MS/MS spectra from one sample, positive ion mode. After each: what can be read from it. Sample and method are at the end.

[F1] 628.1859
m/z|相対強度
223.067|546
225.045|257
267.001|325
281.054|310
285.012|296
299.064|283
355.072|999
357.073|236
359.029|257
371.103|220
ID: The ion is best explained as C27H34NO16+. Retention 588 s.
Fragment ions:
  355.072 C8H19O15+

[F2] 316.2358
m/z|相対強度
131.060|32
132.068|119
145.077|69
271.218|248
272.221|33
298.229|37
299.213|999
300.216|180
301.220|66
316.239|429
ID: Likely formula C19H29N3O ([M+H]+, ion C19H30N3O+). (p = 0.97). Retention 249 s.
Fragment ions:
  145.077 C9H9N2+
  271.218 C18H27N2+ loss of CH3NO
  299.213 C19H27N2O+ loss of NH3
  316.239 C19H30N3O+ precursor
Ranked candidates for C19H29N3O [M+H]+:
  NC(=O)CCCCCCCCCCCc1nc2ccccc2[nH]1 (in silico): 0.21
  something else: 0.79

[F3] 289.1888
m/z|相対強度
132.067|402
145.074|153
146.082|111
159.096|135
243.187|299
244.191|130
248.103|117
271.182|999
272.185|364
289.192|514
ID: Likely formula C17H24N2O2 ([M+H]+, ion C17H25N2O2+). (p = 0.95). Retention 238 s.
Fragment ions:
  243.187 C16H23N2+ loss of CH2O2
  271.182 C17H23N2O+ loss of H2O
  289.192 C17H25N2O2+ precursor
Ranked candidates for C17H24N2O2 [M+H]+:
  O=C(O)CCCCCCCCCc1nc2ccccc2[nH]1 (in silico): 0.19
  something else: 0.81

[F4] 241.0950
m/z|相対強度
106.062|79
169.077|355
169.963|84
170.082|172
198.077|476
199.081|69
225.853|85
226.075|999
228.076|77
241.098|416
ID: Likely formula C14H12N2O2 ([M+H]+, ion C14H13N2O2+). (p = 0.95). Retention 192 s.
Fragment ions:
  169.077 C11H9N2+ loss of C3H4O2
  241.098 C14H13N2O2+ precursor
Ranked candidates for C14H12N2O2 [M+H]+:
  2-(1H-benzimidazol-2-yl)-6-methoxyphenol, COc1cccc(-c2nc3ccccc3[nH]2)c1O: 0.22
  4-(1H-benzimidazol-2-yl)-2-methoxyphenol, COc1cc(-c2nc3ccccc3[nH]2)ccc1O: 0.12
  something else: 0.66

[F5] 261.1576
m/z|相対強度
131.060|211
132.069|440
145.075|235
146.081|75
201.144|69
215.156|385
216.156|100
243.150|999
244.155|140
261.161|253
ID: Likely formula C15H20N2O2 ([M+H]+, ion C15H21N2O2+). (p = 0.97). Retention 202 s.
Fragment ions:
  131.060 C8H7N2+
  145.075 C9H9N2+
  215.156 C14H19N2+ loss of CH2O2
  243.150 C15H19N2O+ loss of H2O
  261.161 C15H21N2O2+ precursor
Ranked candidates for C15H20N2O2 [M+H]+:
  O=C(O)CCCCCCCc1nc2ccccc2[nH]1 (in silico): 0.21
  something else: 0.79

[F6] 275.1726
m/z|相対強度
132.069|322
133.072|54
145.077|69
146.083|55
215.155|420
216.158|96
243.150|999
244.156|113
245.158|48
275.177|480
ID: Likely formula C16H22N2O2 ([M+H]+, ion C16H23N2O2+). (p = 0.97). Retention 232 s.
Fragment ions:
  145.077 C9H9N2+
  215.155 C14H19N2+ loss of C2H4O2
  243.150 C15H19N2O+ loss of CH4O
  275.177 C16H23N2O2+ precursor
Ranked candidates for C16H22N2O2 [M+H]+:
  COC(=O)CCCCCCCc1nc2ccccc2[nH]1 (in silico): 0.22
  something else: 0.78

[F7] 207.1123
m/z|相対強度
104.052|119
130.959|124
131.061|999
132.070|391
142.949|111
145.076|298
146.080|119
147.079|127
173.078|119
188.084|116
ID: Likely formula C11H14N2O2 ([M+H]+, ion C11H15N2O2+). (p = 0.93). Retention 77 s.
Fragment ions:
  131.061 C8H7N2+ loss of C3H8O2
  145.076 C9H9N2+ loss of C2H6O2
  147.079 C10H11O+ loss of CH4N2O

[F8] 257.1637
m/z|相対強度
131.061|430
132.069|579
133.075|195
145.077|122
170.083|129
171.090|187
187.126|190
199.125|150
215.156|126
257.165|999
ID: The ion is C16H21N2O+. (p = 1.00). Retention 194 s.
Fragment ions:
  131.061 C8H7N2+
  145.077 C9H9N2+
  171.090 C11H11N2+ loss of C5H10O
  199.125 C13H15N2+ loss of C3H6O
  215.156 C14H19N2+ loss of C2H2O
  257.165 C16H21N2O+ precursor

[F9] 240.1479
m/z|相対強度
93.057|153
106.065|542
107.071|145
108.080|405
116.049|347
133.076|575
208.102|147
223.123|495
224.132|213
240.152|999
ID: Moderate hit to Ditolylguanidine, Cc1ccccc1N=C(N)Nc1ccccc1C; C15H17N3 as [M+H]+. The formula is firmer than the structure. Retention 202 s.
Fragment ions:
  106.065 C7H8N+
  108.080 C7H10N+
  116.049 C8H6N+
  133.076 C8H9N2+
  223.123 C15H15N2+ loss of NH3
  240.152 C15H18N3+ precursor

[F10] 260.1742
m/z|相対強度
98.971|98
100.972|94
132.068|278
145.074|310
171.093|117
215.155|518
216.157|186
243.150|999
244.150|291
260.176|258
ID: Likely formula C15H21N3O ([M+H]+, ion C15H22N3O+). (p = 0.94). Retention 177 s.
Fragment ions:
  145.074 C9H9N2+
  171.093 C11H11N2+ loss of C4H11NO
  215.155 C14H19N2+ loss of CH3NO
  243.150 C15H19N2O+ loss of NH3
  260.176 C15H22N3O+ precursor
Ranked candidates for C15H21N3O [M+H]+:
  NC(=O)CCCCCCCc1nc2ccccc2[nH]1 (in silico): 0.18
  something else: 0.82

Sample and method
MS platform: impact
Preparation in this study: Sea surface water extracted on C18 or carbon solid phase; aerosol collected as sea spray; injections of 5-20 uL; reversed-phase LC on Bruker maXis Impact QTOF.
Method: injection 20 uL
Material: sea surface water
Extract: carbon solid-phase filter
Title: CAICE CARB C18 Aerosol Headspace Samples Maxis Impact LCMS Runs
Tags: CAICE
